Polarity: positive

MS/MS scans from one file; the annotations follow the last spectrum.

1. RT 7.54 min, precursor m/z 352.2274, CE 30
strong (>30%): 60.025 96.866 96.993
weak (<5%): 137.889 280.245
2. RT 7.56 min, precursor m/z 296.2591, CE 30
strong (>30%): 57.071 [C4H9+] 95.086 [C7H11+] 109.102 [C8H13+] 127.112 [C8H15O+] 135.117 [C10H15+] 169.123 [C10H17O2+] 279.233 [C18H31O2+ loss of NH3]
medium (5-30%): 67.055 [C5H7+] 69.071 [C5H9+] 81.071 [C6H9+] 83.086 [C6H11+] 93.071 [C7H9+] 107.086 [C8H11+] 119.086 [C9H11+] 121.102 [C9H13+] 123.117 [C9H15+] 137.097 [C9H13O+] 153.128 [C10H17O+]
3. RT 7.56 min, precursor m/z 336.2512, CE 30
strong (>30%): 220.131 [C11H19NNaO2+]
medium (5-30%): 81.019 94.027 [C3H5NNaO+]
weak (<5%): 108.043 150.089 151.097 165.113 318.241
4. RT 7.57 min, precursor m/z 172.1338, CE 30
strong (>30%): 67.055 [C5H7+] 109.102 [C8H13+ loss of CH5NO2]
medium (5-30%): 95.086 [C7H11+ loss of C2H7NO2] 119.086 [C9H11+ loss of 2 H2O + NH3] 137.097 [C9H13O+ loss of H2O + NH3] 155.107 [C9H15O2+ loss of NH3]
weak (<5%): 59.050 71.050 81.071 83.086 [C6H11+ loss of C3H7NO2] 85.066 91.055 93.071 111.081 172.134 [C9H18NO2+ precursor]
5. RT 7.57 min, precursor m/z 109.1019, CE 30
strong (>30%): 67.055 [C5H7+ loss of C3H6] 109.102 [C8H13+ precursor]
medium (5-30%): 55.055 [C4H7+ loss of C4H6] 81.071 [C6H9+ loss of C2H4]
weak (<5%): 69.071 79.055 107.086

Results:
1 (352.2274): Not annotated.
2 (296.2591): Ion formula C18H34NO2+; adduct and structure open. Estimated probability 0.99.
3 (336.2512): Ion formula C18H35NNaO3+; adduct and structure open. Another ion of the same compound would help confirm this. Estimated probability 0.98.
4 (172.1338): Ion formula C9H18NO2+; adduct and structure open.
5 (109.1019): Ion formula C8H13+; adduct and structure open. Estimated probability 1.00.
